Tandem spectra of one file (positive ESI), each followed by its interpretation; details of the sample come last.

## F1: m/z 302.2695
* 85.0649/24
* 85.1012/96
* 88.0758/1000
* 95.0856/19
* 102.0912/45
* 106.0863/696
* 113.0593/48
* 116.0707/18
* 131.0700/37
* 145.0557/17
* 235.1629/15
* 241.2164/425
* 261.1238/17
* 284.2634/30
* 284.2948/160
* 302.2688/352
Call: Likely formula C17H35NO3 ([M+H]+, ion C17H36NO3+). Confidence 0.99. RT = 5.0 min.
Candidates for C17H35NO3 [M+H]+, with the chance of each: N,N-bis(2-hydroxyethyl)tridecanamide, CCCCCCCCCCCCC(=O)N(CCO)CCO, p=48%; 2-(2-hydroxyethylamino)ethyl tridecanoate, CCCCCCCCCCCCC(=O)OCCNCCO, p=6%; something else, p=46%
Assigned peaks: 85.1012 C6H13+; 88.0758 C4H10NO+; 102.0912 C5H12NO+; 106.0863 C4H12NO2+ loss of C13H24O; 113.0593 C6H9O2+ loss of C11H27NO; 241.2164 C15H29O2+ loss of C2H7NO; 302.2688 C17H36NO3+ precursor

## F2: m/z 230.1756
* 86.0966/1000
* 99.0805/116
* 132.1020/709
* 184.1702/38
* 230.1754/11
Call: Likely formula C12H23NO3 ([M+H]+, ion C12H24NO3+). Confidence 1.00. RT = 3.8 min.
Assigned peaks: 86.0966 C5H12N+ loss of C7H12O3; 99.0805 C6H11O+ loss of C6H13NO2; 132.1020 C6H14NO2+ loss of C6H10O; 230.1754 C12H24NO3+ precursor

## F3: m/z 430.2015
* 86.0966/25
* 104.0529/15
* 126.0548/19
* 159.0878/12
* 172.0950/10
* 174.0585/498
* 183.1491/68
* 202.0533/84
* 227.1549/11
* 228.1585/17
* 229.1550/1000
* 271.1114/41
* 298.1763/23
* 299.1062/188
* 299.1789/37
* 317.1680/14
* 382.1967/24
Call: Likely formula C19H31N3O6S ([M+H]+, ion C19H32N3O6S+). Confidence 0.92. RT = 3.2 min.
Assigned peaks: 174.0585 C7H12NO2S+; 183.1491 C10H19N2O+; 202.0533 C8H12NO3S+; 229.1550 C11H21N2O3+; 271.1114 C12H19N2O3S+ loss of C7H13NO3; 299.1062 C13H19N2O4S+ loss of C6H13NO2

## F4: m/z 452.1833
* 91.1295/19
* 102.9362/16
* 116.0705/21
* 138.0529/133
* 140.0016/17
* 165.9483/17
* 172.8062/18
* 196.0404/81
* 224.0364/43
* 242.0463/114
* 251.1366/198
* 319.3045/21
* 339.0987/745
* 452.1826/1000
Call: Likely formula C19H31N3O6S ([M+Na]+, ion C19H31N3NaO6S+). Confidence 0.96. RT = 3.2 min.
Assigned peaks: 138.0529 C5H9NNaO2+; 224.0364 C8H11NNaO3S+; 242.0463 C8H13NNaO4S+; 251.1366 C11H20N2NaO3+; 339.0987 C13H20N2NaO5S+ loss of C6H11NO; 452.1826 C19H31N3NaO6S+ precursor

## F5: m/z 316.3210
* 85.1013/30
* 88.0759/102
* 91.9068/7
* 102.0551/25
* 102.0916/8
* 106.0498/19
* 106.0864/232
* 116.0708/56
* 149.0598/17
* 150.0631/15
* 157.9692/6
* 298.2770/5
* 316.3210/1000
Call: Composition C19H42NO2+; not identified further. Confidence 1.00. RT = 5.1 min.
Assigned peaks: 85.1013 C6H13+; 316.3210 C19H42NO2+ precursor

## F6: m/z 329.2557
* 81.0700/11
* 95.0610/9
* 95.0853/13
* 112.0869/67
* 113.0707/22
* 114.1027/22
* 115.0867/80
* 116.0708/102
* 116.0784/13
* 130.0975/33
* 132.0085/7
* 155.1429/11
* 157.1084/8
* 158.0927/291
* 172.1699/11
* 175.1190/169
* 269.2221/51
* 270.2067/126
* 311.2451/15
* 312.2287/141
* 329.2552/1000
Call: Level 2: C10:0 N-Acyl Arginine | C16H32N4O3 | [M+H]+ | CCCCCCCCCC(=O)NC(CCCN=C(N)N)C(=O)O. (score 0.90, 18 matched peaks). RT = 3.7 min.
Assigned peaks: 81.0700 C6H9+; 95.0610 C5H7N2+; 95.0853 C7H11+; 112.0869 C5H10N3+; 113.0707 C5H9N2O+; 114.1027 C5H12N3+; 115.0867 C5H11N2O+; 116.0708 C5H10NO2+; 130.0975 C5H12N3O+ loss of C11H21NO2; 155.1429 C10H19O+ loss of C6H14N4O2; 157.1084 C6H13N4O+ loss of C10H20O2; 158.0927 C6H12N3O2+ loss of C10H21NO; 172.1699 C10H22NO+ loss of C6H11N3O2; 175.1190 C6H15N4O2+ loss of C10H18O; 269.2221 C15H29N2O2+ loss of CH4N2O; 270.2067 C15H28NO3+ loss of CH5N3; 311.2451 C16H31N4O2+ loss of H2O; 312.2287 C16H30N3O3+ loss of NH3; 329.2552 C16H33N4O3+ precursor

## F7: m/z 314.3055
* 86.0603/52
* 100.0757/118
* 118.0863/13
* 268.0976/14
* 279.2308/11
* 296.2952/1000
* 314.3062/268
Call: Likely formula C19H39NO2 ([M+H]+, ion C19H40NO2+). Confidence 0.90. RT = 5.3 min.
Assigned peaks: 86.0603 C4H8NO+; 100.0757 C5H10NO+; 296.2952 C19H38NO+ loss of H2O; 314.3062 C19H40NO2+ precursor

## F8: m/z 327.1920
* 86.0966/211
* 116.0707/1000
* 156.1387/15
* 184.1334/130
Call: Likely formula C16H26N2O5 ([M+H]+, ion C16H27N2O5+). Confidence 0.99. RT = 3.7 min.
Assigned peaks: 86.0966 C5H12N+; 116.0707 C5H10NO2+; 184.1334 C10H18NO2+ loss of C6H9NO3

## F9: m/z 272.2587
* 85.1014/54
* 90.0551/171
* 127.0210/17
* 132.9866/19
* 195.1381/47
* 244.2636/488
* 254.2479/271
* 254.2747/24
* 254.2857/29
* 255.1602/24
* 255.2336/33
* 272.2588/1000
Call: Likely formula C16H33NO2 ([M+H]+, ion C16H34NO2+). Confidence 0.81. RT = 5.3 min.
Assigned peaks: 85.1014 C6H13+ loss of C10H21NO2; 90.0551 C3H8NO2+ loss of C13H26; 244.2636 C15H34NO+ loss of CO; 254.2479 C16H32NO+ loss of H2O; 272.2588 C16H34NO2+ precursor

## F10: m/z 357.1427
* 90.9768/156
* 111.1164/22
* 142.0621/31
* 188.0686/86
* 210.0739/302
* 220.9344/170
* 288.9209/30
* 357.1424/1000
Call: Likely formula C17H22N2O5 ([M+Na]+, ion C17H22N2NaO5+). Likely class: Carboxylic acids and derivatives. This ion alone may not settle the call. Confidence 0.93. RT = 3.3 min.
Assigned peaks: 111.1164 C8H15+; 142.0621 C8H9NNa+; 188.0686 C9H11NNaO2+ loss of C8H11NO3; 210.0739 C8H13NNaO4+ loss of C9H9NO; 357.1424 C17H22N2NaO5+ precursor

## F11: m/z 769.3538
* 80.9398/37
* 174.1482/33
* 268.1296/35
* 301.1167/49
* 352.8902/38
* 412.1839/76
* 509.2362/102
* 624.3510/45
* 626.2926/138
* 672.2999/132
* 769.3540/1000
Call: Likely formula C39H50N6O9 ([M+Na]+, ion C39H50N6NaO9+). Confidence 0.91. RT = 3.3 min.
Assigned peaks: 174.1482 C9H20NO2+; 268.1296 C12H18N3O4+; 672.2999 C34H43N5NaO8+ loss of C5H7NO; 769.3540 C39H50N6NaO9+ precursor

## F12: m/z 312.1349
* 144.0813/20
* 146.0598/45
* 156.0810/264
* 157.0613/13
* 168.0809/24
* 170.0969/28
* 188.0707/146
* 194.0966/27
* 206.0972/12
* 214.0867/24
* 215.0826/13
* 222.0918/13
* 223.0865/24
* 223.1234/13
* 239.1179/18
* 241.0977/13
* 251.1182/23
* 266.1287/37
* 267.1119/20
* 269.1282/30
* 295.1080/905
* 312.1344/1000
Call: Likely formula C17H17N3O3 ([M+H]+, ion C17H18N3O3+). Confidence 0.83. RT = 3.2 min.
Assigned peaks: 146.0598 C9H8NO+ loss of C8H10N2O2; 156.0810 C11H10N+ loss of C6H8N2O3; 188.0707 C11H10NO2+ loss of C6H8N2O; 266.1287 C16H16N3O+ loss of CH2O2; 295.1080 C17H15N2O3+ loss of NH3; 312.1344 C17H18N3O3+ precursor

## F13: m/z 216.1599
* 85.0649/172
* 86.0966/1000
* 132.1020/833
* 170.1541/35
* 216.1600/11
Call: Likely formula C11H21NO3 ([M+H]+, ion C11H22NO3+). Confidence 1.00. RT = 3.2 min.
Candidates for C11H21NO3 [M+H]+, with the chance of each: 4-methyl-2-(3-methylbutanoylamino)pentanoic acid, CC(C)CC(=O)NC(CC(C)C)C(=O)O (in silico), p=5%; 4-methyl-2-(2-methylbutanoylamino)pentanoic acid, CCC(C)C(=O)NC(CC(C)C)C(=O)O, p=5%; something else, p=90%
Assigned peaks: 85.0649 C5H9O+ loss of C6H13NO2; 86.0966 C5H12N+ loss of C6H10O3; 132.1020 C6H14NO2+ loss of C5H8O; 216.1600 C11H22NO3+ precursor

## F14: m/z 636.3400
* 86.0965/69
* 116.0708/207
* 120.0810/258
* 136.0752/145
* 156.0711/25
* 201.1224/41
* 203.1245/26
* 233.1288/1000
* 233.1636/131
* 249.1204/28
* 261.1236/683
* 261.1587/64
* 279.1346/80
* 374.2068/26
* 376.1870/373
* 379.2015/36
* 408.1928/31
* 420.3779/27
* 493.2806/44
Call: Likely formula C34H45N5O7 ([M+H]+, ion C34H46N5O7+). Confidence 1.00. RT = 3.2 min.
Candidates for C34H45N5O7 [M+H]+, with the chance of each: CC(C)CC(NC(=O)C(N)Cc1ccccc1)C(=O)N1CCCC1C(=O)NC(Cc1ccc(O)cc1)C(=O)N1CCCC1C(=O)O (in silico), p=6%; CCC(C)C(NC(=O)C(N)Cc1ccccc1)C(=O)N1CCCC1C(=O)NC(Cc1ccc(O)cc1)C(=O)N1CCCC1C(=O)O (in silico), p=5%; something else, p=89%
Assigned peaks: 86.0965 C5H12N+; 116.0708 C5H10NO2+; 120.0810 C8H10N+; 136.0752 C8H10NO+; 233.1288 C13H17N2O2+; 233.1636 C12H19N5+•; 261.1236 C14H17N2O3+; 279.1346 C14H19N2O4+; 376.1870 C19H26N3O5+; 493.2806 C28H37N4O4+ loss of C6H9NO3

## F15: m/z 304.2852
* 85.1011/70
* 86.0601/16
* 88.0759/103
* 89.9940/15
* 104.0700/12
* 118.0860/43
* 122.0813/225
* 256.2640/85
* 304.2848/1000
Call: Composition C17H38NO3+; not identified further. Confidence 0.99. RT = 4.6 min.
Assigned peaks: 85.1011 C6H13+; 86.0601 C4H8NO+; 88.0759 C4H10NO+; 104.0700 C4H10NO2+; 118.0860 C5H12NO2+ loss of C12H26O; 122.0813 C4H12NO3+ loss of C13H26; 256.2640 C16H34NO+ loss of CH4O2; 304.2848 C17H38NO3+ precursor

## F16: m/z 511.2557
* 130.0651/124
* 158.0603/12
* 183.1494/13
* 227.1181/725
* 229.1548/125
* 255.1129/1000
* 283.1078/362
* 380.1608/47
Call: Likely formula C27H34N4O6 ([M+H]+, ion C27H35N4O6+). Confidence 0.95. RT = 3.4 min.
Assigned peaks: 130.0651 C9H8N+; 227.1181 C14H15N2O+; 229.1548 C11H21N2O3+; 255.1129 C15H15N2O2+; 283.1078 C16H15N2O3+; 380.1608 C21H22N3O4+ loss of C6H13NO2

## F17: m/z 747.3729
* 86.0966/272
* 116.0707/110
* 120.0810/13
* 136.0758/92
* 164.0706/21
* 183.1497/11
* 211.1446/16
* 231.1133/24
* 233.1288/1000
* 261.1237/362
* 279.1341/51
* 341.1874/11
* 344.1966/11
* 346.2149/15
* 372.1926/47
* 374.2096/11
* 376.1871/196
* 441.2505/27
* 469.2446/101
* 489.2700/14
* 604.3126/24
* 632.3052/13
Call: Likely formula C39H50N6O9 ([M+H]+, ion C39H51N6O9+). Confidence 0.98. RT = 3.3 min.
Candidates for C39H50N6O9 [M+H]+, with the chance of each: CC(C)CC(NC(=O)C(Cc1ccccc1)NC(=O)C1CCC(=O)N1)C(=O)N1CCCC1C(=O)NC(Cc1ccc(O)cc1)C(=O)N1CCCC1C(=O)O (in silico), p=18%; something else, p=82%
Assigned peaks: 86.0966 C5H12N+; 116.0707 C5H10NO2+; 136.0758 C8H10NO+; 233.1288 C13H17N2O2+; 261.1237 C14H17N2O3+; 279.1341 C14H19N2O4+; 372.1926 C20H26N3O4+; 376.1871 C19H26N3O5+

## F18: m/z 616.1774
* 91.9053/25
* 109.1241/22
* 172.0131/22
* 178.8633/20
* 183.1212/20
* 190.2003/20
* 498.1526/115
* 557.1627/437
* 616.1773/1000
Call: Unassigned. RT = 5.2 min

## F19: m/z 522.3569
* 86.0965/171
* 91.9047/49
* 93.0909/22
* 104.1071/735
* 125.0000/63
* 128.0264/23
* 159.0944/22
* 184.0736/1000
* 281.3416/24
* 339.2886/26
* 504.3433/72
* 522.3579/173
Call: Level 3: LPC 18:1 | C26H52NO7P | [M+H]+. RT = 5.2 min.
Assigned peaks: 86.0965 C5H12N+; 104.1071 C5H14NO+; 125.0000 C2H6O4P+; 184.0736 C5H15NO4P+; 504.3433 C26H51NO6P+ loss of H2O; 522.3579 C26H53NO7P+ precursor

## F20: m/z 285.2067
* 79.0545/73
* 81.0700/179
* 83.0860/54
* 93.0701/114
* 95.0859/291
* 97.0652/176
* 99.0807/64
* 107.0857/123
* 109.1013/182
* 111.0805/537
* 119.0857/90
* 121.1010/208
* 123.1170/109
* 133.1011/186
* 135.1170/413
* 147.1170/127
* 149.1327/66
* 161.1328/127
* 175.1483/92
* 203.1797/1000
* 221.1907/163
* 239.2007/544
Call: Level 3: related to FA 12:2;O2, with +C4H8 (+56.0626 Da). Ion C16H29O4+, neutral C16H28O4. Treat the relationship as a lead only. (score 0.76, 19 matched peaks). RT = 3.7 min.
Assigned peaks: 79.0545 C6H7+; 81.0700 C6H9+; 83.0860 C6H11+; 93.0701 C7H9+ loss of C9H20O4; 95.0859 C7H11+ loss of C9H18O4; 97.0652 C6H9O+ loss of C10H20O3; 99.0807 C6H11O+ loss of C10H18O3; 107.0857 C8H11+ loss of C8H18O4; 109.1013 C8H13+ loss of C8H16O4; 111.0805 C7H11O+ loss of C9H18O3; 119.0857 C9H11+ loss of C7H18O4; 121.1010 C9H13+ loss of C7H16O4; 123.1170 C9H15+ loss of C7H14O4; 133.1011 C10H13+ loss of C6H16O4; 135.1170 C10H15+ loss of C6H14O4; 147.1170 C11H15+ loss of C5H14O4; 149.1327 C11H17+ loss of C5H12O4; 175.1483 C13H19+ loss of C3H10O4; 203.1797 C15H23+ loss of CH6O4; 221.1907 C15H25O+ loss of CH2O2 + H2O; 239.2007 C15H27O2+ loss of CH2O2

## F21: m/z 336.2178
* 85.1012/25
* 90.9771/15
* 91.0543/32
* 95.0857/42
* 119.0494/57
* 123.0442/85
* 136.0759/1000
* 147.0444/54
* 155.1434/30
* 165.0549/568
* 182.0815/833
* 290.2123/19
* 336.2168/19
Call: C10:0 N-Acyl Tyrosine, C19H29NO4, [M+H]+, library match (level 2). SMILES CCCCCCCCCC(=O)NC(Cc1ccc(O)cc1)C(=O)O. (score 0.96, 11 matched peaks). RT = 4.6 min.
Assigned peaks: 85.1012 C6H13+; 91.0543 C7H7+ benzyl/tropylium; 95.0857 C7H11+; 119.0494 C8H7O+; 123.0442 C7H7O2+; 136.0759 C8H10NO+ tyrosine immonium; 147.0444 C9H7O2+ loss of C10H23NO2; 155.1434 C10H19O+ loss of C9H11NO3; 165.0549 C9H9O3+ loss of C10H21NO; 182.0815 C9H12NO3+ loss of C10H18O; 290.2123 C18H28NO2+ loss of CH2O2; 336.2168 C19H30NO4+ precursor

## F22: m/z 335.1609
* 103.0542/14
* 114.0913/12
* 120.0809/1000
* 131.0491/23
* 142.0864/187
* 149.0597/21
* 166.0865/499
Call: Likely formula C17H22N2O5 ([M+H]+, ion C17H23N2O5+). Likely class: Carboxylic acids and derivatives. Confidence 0.99. RT = 3.3 min.
Candidates for C17H22N2O5 [M+H]+, with the chance of each: CC(=O)C(=O)NC(C(=O)NC(Cc1ccccc1)C(=O)O)C(C)C (in silico), p=20%; something else, p=80%
Assigned peaks: 120.0809 C8H10N+; 142.0864 C7H12NO2+ loss of C10H11NO3; 166.0865 C9H12NO2+ loss of C8H11NO3

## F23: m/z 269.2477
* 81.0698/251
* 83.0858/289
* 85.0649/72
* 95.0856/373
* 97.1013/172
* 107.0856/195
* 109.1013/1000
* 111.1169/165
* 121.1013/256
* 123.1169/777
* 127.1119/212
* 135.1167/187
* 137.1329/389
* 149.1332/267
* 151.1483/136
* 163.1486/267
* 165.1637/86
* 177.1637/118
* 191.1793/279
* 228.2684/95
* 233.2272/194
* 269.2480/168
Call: Likely formula C17H32O2 ([M+H]+, ion C17H33O2+). Confidence 0.83. RT = 5.3 min.
Assigned peaks: 81.0698 C6H9+ loss of C11H24O2; 83.0858 C6H11+ loss of C11H22O2; 85.0649 C5H9O+ loss of C12H24O; 95.0856 C7H11+ loss of C10H22O2; 97.1013 C7H13+ loss of C10H20O2; 107.0856 C8H11+ loss of C9H22O2; 109.1013 C8H13+ loss of C9H20O2; 111.1169 C8H15+ loss of C9H18O2; 121.1013 C9H13+ loss of C8H20O2; 123.1169 C9H15+ loss of C8H18O2; 127.1119 C8H15O+ loss of C9H18O; 135.1167 C10H15+ loss of C7H18O2; 137.1329 C10H17+ loss of C7H16O2; 151.1483 C11H19+ loss of C6H14O2; 165.1637 C12H21+ loss of C5H12O2; 191.1793 C14H23+ loss of C3H10O2; 233.2272 C17H29+ loss of 2 H2O; 269.2480 C17H33O2+ precursor

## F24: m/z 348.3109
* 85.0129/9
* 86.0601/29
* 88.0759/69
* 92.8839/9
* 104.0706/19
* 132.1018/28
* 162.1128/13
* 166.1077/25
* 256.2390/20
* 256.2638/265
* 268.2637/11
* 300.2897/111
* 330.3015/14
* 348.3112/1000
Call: Composition C19H42NO4+; not identified further. Confidence 0.97. RT = 4.8 min.
Assigned peaks: 86.0601 C4H8NO+; 88.0759 C4H10NO+; 104.0706 C4H10NO2+; 132.1018 C6H14NO2+; 162.1128 C7H16NO3+ loss of C12H26O; 166.1077 C6H16NO4+ loss of C13H26; 256.2638 C16H34NO+ loss of C3H8O3; 268.2637 C17H34NO+ loss of C2H8O3; 300.2897 C18H38NO2+ loss of CH4O2; 330.3015 C19H40NO3+ loss of H2O; 348.3112 C19H42NO4+ precursor

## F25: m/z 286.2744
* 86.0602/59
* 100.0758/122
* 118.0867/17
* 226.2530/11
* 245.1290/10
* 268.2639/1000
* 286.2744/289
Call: Likely formula C17H35NO2 ([M+H]+, ion C17H36NO2+). Confidence 0.89. RT = 4.9 min.
Assigned peaks: 86.0602 C4H8NO+; 100.0758 C5H10NO+ loss of C12H26O; 268.2639 C17H34NO+ loss of H2O; 286.2744 C17H36NO2+ precursor

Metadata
Organism: Bacillus subtilis
MS platform: Q Exactive
Study: Bacillus-Fungus interaction IV
Keywords: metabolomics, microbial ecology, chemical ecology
